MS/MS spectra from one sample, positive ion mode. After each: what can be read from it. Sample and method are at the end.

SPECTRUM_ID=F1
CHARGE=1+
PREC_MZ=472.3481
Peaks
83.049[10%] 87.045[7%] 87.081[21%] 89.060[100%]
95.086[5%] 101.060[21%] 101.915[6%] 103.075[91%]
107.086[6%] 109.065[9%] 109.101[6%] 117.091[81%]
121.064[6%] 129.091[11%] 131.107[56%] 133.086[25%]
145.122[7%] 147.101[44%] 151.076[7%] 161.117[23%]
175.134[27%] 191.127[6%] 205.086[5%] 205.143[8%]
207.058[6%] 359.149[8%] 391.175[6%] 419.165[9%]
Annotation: C22H50NO9+; most likely C22H46O9 as [M+NH4]+. No structure assigned. RT = 6.9 min.
Peak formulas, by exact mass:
- 205.143: C10H21O4+
- 205.086: C12H13O3+
- 175.134: C9H19O3+
- 161.117: C8H17O3+
- 151.076: C9H11O2+
- 147.101: C7H15O3+
- 145.122: C8H17O2+
- 133.086: C6H13O3+
- 131.107: C7H15O2+
- 129.091: C7H13O2+
- 121.064: C8H9O+
- 117.091: C6H13O2+
- 109.101: C8H13+
- 109.065: C7H9O+
- 107.086: C8H11+
- 103.075: C5H11O2+
- 101.060: C5H9O2+
- 95.086: C7H11+
- 89.060: C4H9O2+
- 87.081: C5H11O+
- 87.045: C4H7O2+
- 83.049: C5H7O+

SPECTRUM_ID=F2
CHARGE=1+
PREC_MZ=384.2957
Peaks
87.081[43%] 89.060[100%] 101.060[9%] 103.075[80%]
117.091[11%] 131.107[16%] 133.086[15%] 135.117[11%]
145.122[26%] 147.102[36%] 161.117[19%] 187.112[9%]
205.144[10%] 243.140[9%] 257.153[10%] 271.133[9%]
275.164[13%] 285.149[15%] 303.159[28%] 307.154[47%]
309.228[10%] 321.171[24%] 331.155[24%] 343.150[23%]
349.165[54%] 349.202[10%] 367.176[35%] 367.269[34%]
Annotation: C18H42NO7+; most likely C18H38O7 as [M+NH4]+. No structure assigned. Class: Organooxygen compounds. RT = 7.0 min.
Peak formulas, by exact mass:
- 367.269: C18H39O7+ (loss of NH3)
- 309.228: C15H33O6+ (loss of C3H9NO)
- 205.144: C10H21O4+
- 187.112: C13H15O+
- 161.117: C8H17O3+
- 147.102: C7H15O3+
- 145.122: C8H17O2+
- 135.117: C10H15+
- 133.086: C6H13O3+
- 131.107: C7H15O2+
- 117.091: C6H13O2+
- 103.075: C5H11O2+
- 101.060: C5H9O2+
- 89.060: C4H9O2+
- 87.081: C5H11O+

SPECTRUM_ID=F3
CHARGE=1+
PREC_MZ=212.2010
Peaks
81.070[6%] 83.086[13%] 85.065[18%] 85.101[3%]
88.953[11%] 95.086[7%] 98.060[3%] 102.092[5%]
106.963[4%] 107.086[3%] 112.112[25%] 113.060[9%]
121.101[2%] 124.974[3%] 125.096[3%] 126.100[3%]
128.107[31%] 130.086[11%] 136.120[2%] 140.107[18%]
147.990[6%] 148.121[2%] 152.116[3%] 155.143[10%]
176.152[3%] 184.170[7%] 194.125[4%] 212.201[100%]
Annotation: Ion formula C13H26NO+; adduct and structure open. RT = 7.1 min.
Peak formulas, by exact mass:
- 212.201: C13H26NO+ (precursor)
- 184.170: C11H22NO+ (loss of C2H4)
- 155.143: C10H19O+ (loss of C3H7N)
- 140.107: C8H14NO+ (loss of C5H12)
- 128.107: C7H14NO+ (loss of C6H12)
- 125.096: C8H13O+ (loss of C5H13N)
- 112.112: C7H14N+
- 107.086: C8H11+
- 102.092: C5H12NO+
- 98.060: C5H8NO+
- 95.086: C7H11+
- 85.101: C6H13+
- 85.065: C5H9O+
- 83.086: C6H11+
- 81.070: C6H9+

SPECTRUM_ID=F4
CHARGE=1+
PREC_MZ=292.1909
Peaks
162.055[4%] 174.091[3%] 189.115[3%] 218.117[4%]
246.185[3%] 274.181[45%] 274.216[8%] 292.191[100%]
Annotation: C17H26NO3+; most likely C17H25NO3 as [M+H]+. No structure assigned. RT = 7.2 min.
Structure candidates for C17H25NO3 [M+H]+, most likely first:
- CCCCCC=CCCCNc1c(O)cccc1C(=O)O: 0.27
- 3-(decanoylamino)benzoic acid, CCCCCCCCCC(=O)Nc1cccc(C(=O)O)c1: 0.03
- not listed: 0.70
Peak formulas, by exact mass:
- 292.191: C17H26NO3+ (precursor)
- 274.181: C17H24NO2+ (loss of H2O)
- 246.185: C16H24NO+ (loss of CH2O2)
- 218.117: C13H16NO2+ (loss of C4H10O)
- 174.091: C11H12NO+
- 162.055: C9H8NO2+

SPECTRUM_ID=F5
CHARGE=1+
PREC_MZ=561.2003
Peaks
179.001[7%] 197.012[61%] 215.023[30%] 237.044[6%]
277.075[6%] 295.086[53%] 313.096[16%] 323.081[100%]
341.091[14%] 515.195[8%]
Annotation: Not annotated. RT = 7.5 min

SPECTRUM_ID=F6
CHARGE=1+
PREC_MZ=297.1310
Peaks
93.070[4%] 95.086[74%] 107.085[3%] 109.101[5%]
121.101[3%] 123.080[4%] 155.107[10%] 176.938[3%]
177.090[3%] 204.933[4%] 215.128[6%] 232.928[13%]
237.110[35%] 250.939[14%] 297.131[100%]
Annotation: C13H22NaO6+; most likely C13H22O6 as [M+Na]+. No structure assigned. RT = 7.9 min.
Structure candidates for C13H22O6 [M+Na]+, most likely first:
- 2,2-bis(acetyloxymethyl)pentyl acetate, CCCC(COC(C)=O)(COC(C)=O)COC(C)=O: 0.14
- 4,7-diacetyloxyheptyl acetate, CC(=O)OCCCC(CCCOC(C)=O)OC(C)=O: 0.06
- (3,5-diacetyloxy-2,4-dimethylpentyl) acetate, CC(=O)OCC(C)C(OC(C)=O)C(C)COC(C)=O: 0.06
- CCCCC(OC(C)=O)C(COC(C)=O)OC(C)=O (in silico): 0.06
- not listed: 0.68
Peak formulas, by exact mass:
- 297.131: C13H22NaO6+ (precursor)
- 237.110: C11H18NaO4+ (loss of C2H4O2)
- 215.128: C11H19O4+ (loss of C2H3NaO2)
- 177.090: C9H14NaO2+
- 155.107: C9H15O2+
- 123.080: C8H11O+
- 121.101: C9H13+
- 109.101: C8H13+
- 107.085: C8H11+
- 95.086: C7H11+
- 93.070: C7H9+

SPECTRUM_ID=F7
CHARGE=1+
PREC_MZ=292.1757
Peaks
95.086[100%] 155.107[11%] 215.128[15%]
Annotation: Ion formula C13H26NO6+; adduct and structure open. Class: Carboxylic acids and derivatives. RT = 8.0 min.
Peak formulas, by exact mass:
- 215.128: C11H19O4+ (loss of C2H7NO2)
- 155.107: C9H15O2+
- 95.086: C7H11+

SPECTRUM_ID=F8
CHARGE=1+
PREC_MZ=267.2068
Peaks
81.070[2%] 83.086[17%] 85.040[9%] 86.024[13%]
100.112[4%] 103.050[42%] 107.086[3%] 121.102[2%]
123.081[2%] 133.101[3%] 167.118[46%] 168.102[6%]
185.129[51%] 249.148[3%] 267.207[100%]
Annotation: C15H27N2O2+; most likely C15H26N2O2 as [M+H]+. No structure assigned. RT = 8.0 min.
Peak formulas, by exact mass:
- 267.207: C15H27N2O2+ (precursor)
- 185.129: C9H17N2O2+ (loss of C6H10)
- 168.102: C9H14NO2+ (loss of C6H13N)
- 167.118: C9H15N2O+
- 133.101: C10H13+
- 123.081: C8H11O+
- 121.102: C9H13+
- 107.086: C8H11+
- 103.050: C3H7N2O2+
- 100.112: C6H14N+
- 86.024: C3H4NO2+
- 85.040: C3H5N2O+
- 83.086: C6H11+
- 81.070: C6H9+

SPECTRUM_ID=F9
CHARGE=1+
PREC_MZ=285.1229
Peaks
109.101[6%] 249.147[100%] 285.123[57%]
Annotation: C13H23ClNaO3+; most likely C13H23ClO3 as [M+Na]+. No structure assigned. RT = 8.0 min.
Peak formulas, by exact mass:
- 285.123: C13H23ClNaO3+ (precursor)
- 249.147: C13H22NaO3+ (loss of HCl)
- 109.101: C8H13+

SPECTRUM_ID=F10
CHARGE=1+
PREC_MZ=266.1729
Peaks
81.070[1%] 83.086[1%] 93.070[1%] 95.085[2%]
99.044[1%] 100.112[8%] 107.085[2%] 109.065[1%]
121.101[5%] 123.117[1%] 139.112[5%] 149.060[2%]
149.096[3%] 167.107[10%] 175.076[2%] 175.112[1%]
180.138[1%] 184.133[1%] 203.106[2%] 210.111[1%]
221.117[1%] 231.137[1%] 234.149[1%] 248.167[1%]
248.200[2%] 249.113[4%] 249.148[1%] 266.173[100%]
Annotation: Ion formula C13H25NNaO3+; adduct and structure open. Another ion of the same compound would help confirm this. RT = 8.3 min.
Peak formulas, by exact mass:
- 266.173: C13H25NNaO3+ (precursor)
- 210.111: C9H17NNaO3+ (loss of C4H8)
- 184.133: C10H18NO2+ (loss of C3H7NaO)
- 180.138: C11H18NO+ (loss of C2H7NaO2)
- 175.112: C12H15O+ (loss of CH10NNaO2)
- 167.107: C10H15O2+ (loss of C3H10NNaO)
- 149.096: C10H13O+
- 139.112: C9H15O+
- 123.117: C9H15+
- 121.101: C9H13+
- 109.065: C7H9O+
- 107.085: C8H11+
- 100.112: C6H14N+
- 99.044: C5H7O2+
- 95.085: C7H11+
- 93.070: C7H9+
- 83.086: C6H11+
- 81.070: C6H9+

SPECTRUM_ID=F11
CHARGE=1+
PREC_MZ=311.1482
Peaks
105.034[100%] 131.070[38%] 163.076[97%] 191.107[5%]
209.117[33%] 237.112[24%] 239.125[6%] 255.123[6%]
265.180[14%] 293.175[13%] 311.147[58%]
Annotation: Unknown. RT = 8.5 min

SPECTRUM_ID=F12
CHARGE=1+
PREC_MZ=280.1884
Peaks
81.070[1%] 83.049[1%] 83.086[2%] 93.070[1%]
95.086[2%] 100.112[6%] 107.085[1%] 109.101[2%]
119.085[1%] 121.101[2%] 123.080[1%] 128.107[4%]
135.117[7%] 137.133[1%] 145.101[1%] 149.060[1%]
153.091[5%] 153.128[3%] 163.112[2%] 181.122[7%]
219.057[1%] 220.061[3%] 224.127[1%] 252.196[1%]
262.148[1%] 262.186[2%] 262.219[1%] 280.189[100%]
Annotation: Ion formula C14H27NNaO3+; adduct and structure open. Another ion of the same compound would help confirm this. RT = 9.2 min.
Peak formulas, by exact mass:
- 280.189: C14H27NNaO3+ (precursor)
- 181.122: C11H17O2+ (loss of C3H10NNaO)
- 163.112: C11H15O+
- 153.128: C10H17O+
- 153.091: C9H13O2+
- 145.101: C11H13+
- 137.133: C10H17+
- 135.117: C10H15+
- 128.107: C7H14NO+
- 123.080: C8H11O+
- 121.101: C9H13+
- 119.085: C9H11+
- 109.101: C8H13+
- 107.085: C8H11+
- 100.112: C6H14N+
- 95.086: C7H11+
- 93.070: C7H9+
- 83.086: C6H11+
- 83.049: C5H7O+
- 81.070: C6H9+

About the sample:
Source given for the study: environmental samples
Acquired on: Q Exactive
Extract: solid phase extraction (PPL), methanol
Material: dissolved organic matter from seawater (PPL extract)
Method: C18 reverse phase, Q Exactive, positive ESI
Data set: Lab ETNP 2017 and 2018
Repository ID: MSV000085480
